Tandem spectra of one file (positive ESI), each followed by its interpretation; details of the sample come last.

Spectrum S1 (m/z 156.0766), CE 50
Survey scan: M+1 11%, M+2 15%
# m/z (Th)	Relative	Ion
60.0560	0.07
70.0651	0.11
82.0525	0.06
83.0602	0.18	C4H7N2+ (loss of C2H3NO2)
93.0448	0.09	C5H5N2+ (loss of CH5NO2)
95.0603	0.08	C5H7N2+ (loss of CH3NO2)
110.0712	1.00	C5H8N3+ histidine immonium
110.0962	0.03
Interpretation: Neutral formula C6H9N3O2 ([M+H]+); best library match histidine, SMILES NC(Cc1cnc[nH]1)C(=O)O. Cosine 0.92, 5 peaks. Observed at 987 s.

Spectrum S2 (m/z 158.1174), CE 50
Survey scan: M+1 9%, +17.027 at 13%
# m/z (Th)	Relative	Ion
44.9501	0.06
56.0495	0.10	C3H6N+ (loss of C5H10O2)
67.9885	0.06
69.0698	0.08	C5H9+ (loss of C3H7NO2)
70.0650	0.07	C4H8N+ (loss of C4H8O2)
112.0756	0.12	C6H10NO+ (loss of C2H6O)
112.0860	0.08
112.1120	1.00	C7H14N+ (loss of CH2O2)
158.1170	0.49	C8H16NO2+ (precursor)
Interpretation: Likely formula C8H15NO2 ([M+H]+, ion C8H16NO2+). Observed at 987 s.
Ranked candidates for C8H15NO2 [M+H]+: 2-(ethenylamino)-4-methylpentanoic acid, C=CNC(CC(C)C)C(=O)O, p=0.18 | 2-methyl-4-(2-methylpropyl)-1,3-oxazolidin-5-one, CC(C)CC1NC(C)OC1=O, p=0.09 | 2-(pentylideneamino)propanoic acid, CCCCC=NC(C)C(=O)O, p=0.06 | C=CNC(C(=O)O)C(C)CC (in silico), p=0.05 | other, p=0.62

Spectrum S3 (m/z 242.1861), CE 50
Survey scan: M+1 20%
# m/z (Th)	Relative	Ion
74.9276	0.15
84.0804	0.71	C5H10N+ (loss of C7H14N2O2)
85.0396	0.22	C3H5N2O+ (loss of C9H19NO)
86.0963	0.74	C5H12N+ (loss of C7H12N2O2)
112.0760	0.33	C6H10NO+ (loss of C6H14N2O)
113.0975	0.16
113.1073	0.52	C6H13N2+ (loss of C6H11NO2)
141.1027	0.37	C7H13N2O+ (loss of C5H11NO)
152.1444	0.18
169.8470	0.18
196.0607	0.39
225.1595	1.00	C12H21N2O2+ (loss of NH3)
Interpretation: The ion is C12H24N3O2+. Observed at 987 s.

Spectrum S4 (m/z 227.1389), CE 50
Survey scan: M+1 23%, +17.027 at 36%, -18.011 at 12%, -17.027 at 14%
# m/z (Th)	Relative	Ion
55.0541	0.25	C4H7+ (loss of C7H12N2O3)
58.0651	0.69	C3H8N+ (loss of C8H11NO3)
63.0480	0.22
64.0517	0.21
69.0701	0.35	C5H9+ (loss of C6H10N2O3)
70.0651	1.00	C4H8N+ (loss of C7H11NO3)
72.0806	0.32	C4H10N+ (loss of C7H9NO3)
82.0650	0.39	C5H8N+ (loss of C6H11NO3)
86.0964	0.61	C5H12N+ (loss of C6H7NO3)
153.1386	0.57	C9H17N2+ (loss of C2H2O3)
181.1340	0.67	C10H17N2O+ (loss of CH2O2)
201.2365	0.21
214.0210	0.22
227.1379	0.28	C11H19N2O3+ (precursor)
Interpretation: Likely formula C11H18N2O3 ([M+H]+, ion C11H19N2O3+). Class: Carboxylic acids and derivatives. Observed at 987 s.
Ranked candidates for C11H18N2O3 [M+H]+: cyclo(L-Leu-L-4-Hyp), CC(C)CC1NC(=O)C2CC(O)CN2C1=O, p=0.12 | CC(C)CC1NC(=O)C2C(O)CCN2C1=O, p=0.10 | CCC(C)C1NC(=O)C2C(O)CCN2C1=O, p=0.07 | CCC(C)C1NC(=O)C2CCC(O)N2C1=O, p=0.04 | Staphyloamide A, CCC(C)C1NC(=O)C2(O)CCCN2C1=O, p=0.04 | other, p=0.63

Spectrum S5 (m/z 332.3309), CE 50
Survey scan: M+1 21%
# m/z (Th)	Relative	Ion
58.0650	0.41	C3H8N+
91.0541	1.00	C7H7+
240.2685	0.26	C16H34N+ (loss of C7H8)
332.3310	0.41	C23H42N+ (precursor)
Interpretation: The ion is C23H42N+. Observed at 987 s.

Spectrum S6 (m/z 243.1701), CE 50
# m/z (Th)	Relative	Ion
70.0651	0.24	C4H8N+ (loss of C8H15NO3)
71.0657	0.06
84.0444	0.12	C4H6NO+ (loss of C8H17NO2)
84.0806	0.46	C5H10N+ (loss of C7H13NO3)
86.0964	0.24	C5H12N+ (loss of C7H11NO3)
98.0599	0.31	C5H8NO+ (loss of C7H15NO2)
98.0963	1.00	C6H12N+ (loss of C6H11NO3)
126.0551	0.08	C6H8NO2+ (loss of C6H15NO)
197.1277	0.09	C10H17N2O2+ (loss of C2H6O)
Interpretation: The ion is C12H23N2O3+. Observed at 987 s.

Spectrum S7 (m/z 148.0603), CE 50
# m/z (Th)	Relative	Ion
49.9502	0.11
56.0494	0.27	C3H6N+ (loss of C2H4O4)
57.0335	0.14	C3H5O+ (loss of C2H5NO3)
61.0796	0.12
84.0443	1.00	C4H6NO+ (loss of CH2O2 + H2O)
84.0809	0.33
85.0840	0.67
102.0550	0.21	C4H8NO2+ (loss of CH2O2)
Interpretation: The ion is C5H10NO4+. Possibly formed in the source. Observed at 987 s.

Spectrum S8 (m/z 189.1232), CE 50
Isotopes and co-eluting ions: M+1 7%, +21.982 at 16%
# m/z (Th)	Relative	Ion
44.0494	0.51	C2H6N+ (loss of C6H11NO3)
55.0542	0.14	C4H7+ (loss of C4H10N2O3)
69.0700	0.18	C5H9+ (loss of C3H8N2O3)
71.0824	0.11
72.0808	0.74	C4H10N+ (loss of C4H7NO3)
86.0962	1.00	C5H12N+ (loss of C3H5NO3)
117.9080	0.10
119.9419	0.12
120.0807	0.22
133.9633	0.11
Interpretation: The ion is C8H17N2O3+. Possibly formed in the source. Observed at 987 s.

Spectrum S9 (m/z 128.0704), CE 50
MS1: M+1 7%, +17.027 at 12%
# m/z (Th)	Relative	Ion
55.0541	0.28	C4H7+ (loss of C2H3NO2)
70.0650	0.16	C4H8N+ (loss of C2H2O2)
82.0650	1.00	C5H8N+ (loss of CH2O2)
86.0605	0.07	C4H8NO+ (loss of C2H2O)
100.0757	0.16	C5H10NO+ (loss of CO)
128.0704	0.40	C6H10NO2+ (precursor)
Interpretation: The ion is C6H10NO2+. Observed at 988 s.
Ranked candidates: O=C(O)C1=NCCCC1 as [M+H]+, p=0.31 | Isoguvacine, O=C(O)C1=CCNCC1 as [M+H]+, p=0.07 | O=C(O)C1CCC(O)CN1 as [M+H-H2O]+, p=0.04 | 4-Methylene-proline, C=C1CNC(C(=O)O)C1 as [M+H]+, p=0.04 | other, p=0.54

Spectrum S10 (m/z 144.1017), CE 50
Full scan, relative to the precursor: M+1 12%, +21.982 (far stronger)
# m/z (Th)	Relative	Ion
43.9827	0.04
56.0494	0.09	C3H6N+ (loss of C4H8O2)
70.0650	0.25	C4H8N+ (loss of C3H6O2)
80.1140	0.04
98.0597	0.28	C5H8NO+ (loss of C2H6O)
98.0962	1.00	C6H12N+ (loss of CH2O2)
144.1018	0.32	C7H14NO2+ (precursor)
Interpretation: The ion is C7H14NO2+. Observed at 988 s.

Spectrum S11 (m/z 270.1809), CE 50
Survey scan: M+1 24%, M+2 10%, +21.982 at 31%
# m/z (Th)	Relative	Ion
84.0808	0.78	C5H10N+ (loss of C8H14N2O3)
85.0400	0.27	C3H5N2O+ (loss of C10H19NO2)
86.0964	0.54	C5H12N+ (loss of C8H12N2O3)
112.0757	0.88	C6H10NO+ (loss of C7H14N2O2)
124.8878	0.25
141.1022	0.48	C7H13N2O+ (loss of C6H11NO2)
210.0882	0.24
211.1447	0.31	C11H19N2O2+ (loss of C2H5NO)
225.1602	1.00	C12H21N2O2+ (loss of CH3NO)
240.9899	0.22
242.1830	0.27
266.7537	0.25
Interpretation: The ion is C13H24N3O3+. Class: Carboxylic acids and derivatives. Observed at 988 s.

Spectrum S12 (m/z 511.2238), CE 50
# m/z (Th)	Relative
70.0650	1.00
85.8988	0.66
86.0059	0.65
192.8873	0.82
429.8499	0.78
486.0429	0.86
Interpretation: Not annotated. Observed at 988 s.

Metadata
Organism: Escherichia coli
MS platform: Thermo Orbitrap Exploris 240
Dose: 4x MIC
Material: culture supernatant
Time: 4 h
Strain: clinical isolate
Title: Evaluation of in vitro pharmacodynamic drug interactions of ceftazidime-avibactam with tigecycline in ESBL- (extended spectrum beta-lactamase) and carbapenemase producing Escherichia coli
